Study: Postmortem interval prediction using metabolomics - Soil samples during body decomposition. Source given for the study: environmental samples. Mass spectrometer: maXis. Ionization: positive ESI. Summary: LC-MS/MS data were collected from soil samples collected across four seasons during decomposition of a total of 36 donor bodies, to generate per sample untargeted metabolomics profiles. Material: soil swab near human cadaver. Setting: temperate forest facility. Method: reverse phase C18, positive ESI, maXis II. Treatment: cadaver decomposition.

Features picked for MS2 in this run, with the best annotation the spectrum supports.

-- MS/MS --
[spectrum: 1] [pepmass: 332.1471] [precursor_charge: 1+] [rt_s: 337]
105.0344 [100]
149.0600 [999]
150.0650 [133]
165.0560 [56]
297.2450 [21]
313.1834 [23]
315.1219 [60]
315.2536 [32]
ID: Diethylene glycol dibenzoate, O=C(OCCOCCOC(=O)c1ccccc1)c1ccccc1; C18H18O5, [M+NH4]+. No standard was run. Likely class: Benzene and substituted derivatives. Estimated probability 0.94.
Peak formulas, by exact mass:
315.1219: C18H19O5+ loss of NH3
165.0560: C9H9O3+ (*OCCOC(=O)c1ccccc1)
149.0600: C9H9O2+ (*CCOC(=O)c1ccccc1)
105.0344: C7H5O+ benzoyl
Candidates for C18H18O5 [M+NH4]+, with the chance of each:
Diethylene glycol dibenzoate, O=C(OCCOCCOC(=O)c1ccccc1)c1ccccc1: 0.94
other: 0.06

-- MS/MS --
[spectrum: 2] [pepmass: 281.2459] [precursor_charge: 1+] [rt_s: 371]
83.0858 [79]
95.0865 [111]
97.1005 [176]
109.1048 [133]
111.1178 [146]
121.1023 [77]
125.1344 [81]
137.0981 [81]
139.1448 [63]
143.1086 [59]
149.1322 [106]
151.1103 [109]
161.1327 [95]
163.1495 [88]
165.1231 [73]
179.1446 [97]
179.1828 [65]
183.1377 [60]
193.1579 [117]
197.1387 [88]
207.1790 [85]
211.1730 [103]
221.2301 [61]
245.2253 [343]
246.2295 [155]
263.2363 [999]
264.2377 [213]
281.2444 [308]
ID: Ion formula C18H33O2+; adduct and structure open. Estimated probability 1.00.
Peak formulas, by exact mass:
281.2444: C18H33O2+ precursor
263.2363: C18H31O+ loss of H2O
245.2253: C18H29+ loss of 2 H2O
193.1579: C13H21O+ loss of C5H12O
183.1377: C11H19O2+ loss of C7H14
179.1446: C12H19O+
163.1495: C12H19+
151.1103: C10H15O+
149.1322: C11H17+
121.1023: C9H13+
111.1178: C8H15+
97.1005: C7H13+
95.0865: C7H11+
83.0858: C6H11+

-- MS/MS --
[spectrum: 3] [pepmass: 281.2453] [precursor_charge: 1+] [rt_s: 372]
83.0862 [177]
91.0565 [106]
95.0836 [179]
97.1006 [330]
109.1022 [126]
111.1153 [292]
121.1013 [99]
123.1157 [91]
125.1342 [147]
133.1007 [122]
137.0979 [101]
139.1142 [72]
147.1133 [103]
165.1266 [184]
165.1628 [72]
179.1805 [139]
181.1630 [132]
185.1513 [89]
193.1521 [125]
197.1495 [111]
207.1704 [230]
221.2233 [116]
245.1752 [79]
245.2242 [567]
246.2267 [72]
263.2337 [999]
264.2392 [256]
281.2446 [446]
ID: Ion formula C18H33O2+; adduct and structure open. Likely class: Fatty Acyls. Estimated probability 1.00.
Peak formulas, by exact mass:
281.2446: C18H33O2+ precursor
263.2337: C18H31O+ loss of H2O
245.2242: C18H29+ loss of 2 H2O
185.1513: C11H21O2+ loss of C7H12
179.1805: C13H23+
165.1628: C12H21+
165.1266: C11H17O+
137.0979: C9H13O+
133.1007: C10H13+
125.1342: C9H17+
123.1157: C9H15+
121.1013: C9H13+
111.1153: C8H15+
109.1022: C8H13+
97.1006: C7H13+
95.0836: C7H11+
83.0862: C6H11+

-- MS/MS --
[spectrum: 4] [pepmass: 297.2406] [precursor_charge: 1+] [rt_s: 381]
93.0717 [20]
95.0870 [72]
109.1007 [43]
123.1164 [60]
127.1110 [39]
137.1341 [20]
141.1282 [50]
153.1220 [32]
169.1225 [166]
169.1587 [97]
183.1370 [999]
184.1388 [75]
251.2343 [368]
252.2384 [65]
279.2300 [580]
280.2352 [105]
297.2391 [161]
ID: Likely formula C18H32O3 ([M+H]+, ion C18H33O3+). Estimated probability 0.89.
Peak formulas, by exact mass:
297.2391: C18H33O3+ precursor
279.2300: C18H31O2+ loss of H2O
251.2343: C17H31O+ loss of CH2O2
183.1370: C11H19O2+
169.1587: C11H21O+
169.1225: C10H17O2+
141.1282: C9H17O+
123.1164: C9H15+
109.1007: C8H13+
95.0870: C7H11+

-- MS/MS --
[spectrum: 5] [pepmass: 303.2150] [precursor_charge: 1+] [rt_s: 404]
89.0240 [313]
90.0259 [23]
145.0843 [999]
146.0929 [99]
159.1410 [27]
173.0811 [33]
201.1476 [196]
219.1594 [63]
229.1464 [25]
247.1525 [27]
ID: Likely formula C16H30O5 ([M+H]+, ion C16H31O5+). Estimated probability 0.98.
Peak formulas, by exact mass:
219.1594: C11H23O4+ loss of C5H8O
201.1476: C11H21O3+
145.0843: C7H13O3+
89.0240: C3H5O3+
Candidates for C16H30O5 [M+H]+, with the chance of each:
dibutyl 2-butoxybutanedioate, CCCCOC(=O)CC(OCCCC)C(=O)OCCCC: 0.50
bis(2-methylpropyl) 2-(2-methylpropoxy)butanedioate, CC(C)COC(=O)CC(OCC(C)C)C(=O)OCC(C)C: 0.15
other: 0.35

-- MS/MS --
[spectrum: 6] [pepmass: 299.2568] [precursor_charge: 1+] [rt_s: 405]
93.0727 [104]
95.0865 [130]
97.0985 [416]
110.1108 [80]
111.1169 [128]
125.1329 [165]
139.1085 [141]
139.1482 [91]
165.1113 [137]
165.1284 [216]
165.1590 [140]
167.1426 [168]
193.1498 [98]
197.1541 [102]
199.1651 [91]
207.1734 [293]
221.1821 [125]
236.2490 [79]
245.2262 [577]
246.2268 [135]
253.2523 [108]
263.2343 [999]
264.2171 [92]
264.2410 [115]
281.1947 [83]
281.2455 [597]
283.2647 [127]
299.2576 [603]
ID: Ion formula C18H35O3+; adduct and structure open. Estimated probability 0.99.
Peak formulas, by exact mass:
299.2576: C18H35O3+ precursor
281.2455: C18H33O2+ loss of H2O
263.2343: C18H31O+ loss of 2 H2O
253.2523: C17H33O+ loss of CH2O2
245.2262: C18H29+ loss of 3 H2O
197.1541: C12H21O2+
167.1426: C11H19O+
139.1482: C10H19+
125.1329: C9H17+
111.1169: C8H15+
95.0865: C7H11+
Candidates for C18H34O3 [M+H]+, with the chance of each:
FA 18:1+1O, CCCCCCCCC1OC1CCCCCCCC(=O)O: 0.24
10-Oxooctadecanoic acid, CCCCCCCCC(=O)CCCCCCCCC(=O)O: 0.04
other: 0.72

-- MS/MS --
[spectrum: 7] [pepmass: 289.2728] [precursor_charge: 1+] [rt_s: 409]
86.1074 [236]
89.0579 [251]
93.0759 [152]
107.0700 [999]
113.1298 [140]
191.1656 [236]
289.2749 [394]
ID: Likely formula C17H36O3 ([M+H]+, ion C17H37O3+). Estimated probability 0.96.
Peak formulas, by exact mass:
289.2749: C17H37O3+ precursor
191.1656: C10H23O3+ loss of C7H14
107.0700: C4H11O3+
Candidates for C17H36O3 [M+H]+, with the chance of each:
2-(2-tridecoxyethoxy)ethanol, CCCCCCCCCCCCCOCCOCCO: 0.49
2-[2-(11-methyldodecoxy)ethoxy]ethanol, CC(C)CCCCCCCCCCOCCOCCO: 0.03
other: 0.48

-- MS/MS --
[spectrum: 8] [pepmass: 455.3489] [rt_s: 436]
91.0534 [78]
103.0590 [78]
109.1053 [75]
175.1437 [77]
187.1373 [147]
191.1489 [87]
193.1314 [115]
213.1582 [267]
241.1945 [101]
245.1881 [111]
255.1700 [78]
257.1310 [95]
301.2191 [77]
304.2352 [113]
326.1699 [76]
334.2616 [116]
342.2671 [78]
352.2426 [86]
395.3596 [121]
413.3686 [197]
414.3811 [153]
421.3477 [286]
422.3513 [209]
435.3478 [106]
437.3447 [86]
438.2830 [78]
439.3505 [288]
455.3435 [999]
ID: Unknown.

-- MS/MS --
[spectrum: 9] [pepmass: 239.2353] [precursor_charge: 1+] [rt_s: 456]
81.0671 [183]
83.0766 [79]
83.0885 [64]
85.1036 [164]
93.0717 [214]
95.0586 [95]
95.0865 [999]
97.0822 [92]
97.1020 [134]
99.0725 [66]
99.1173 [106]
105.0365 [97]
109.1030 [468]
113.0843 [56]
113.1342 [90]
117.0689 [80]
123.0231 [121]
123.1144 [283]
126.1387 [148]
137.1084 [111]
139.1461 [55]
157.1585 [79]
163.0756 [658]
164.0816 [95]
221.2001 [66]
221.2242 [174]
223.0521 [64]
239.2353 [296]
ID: Ion formula C16H31O+; adduct and structure open. Likely class: Fatty Acyls. Estimated probability 1.00.
Peak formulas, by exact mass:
239.2353: C16H31O+ precursor
221.2242: C16H29+ loss of H2O
157.1585: C10H21O+ loss of C6H10
113.1342: C8H17+
109.1030: C8H13+
99.1173: C7H15+
97.1020: C7H13+
95.0865: C7H11+
93.0717: C7H9+
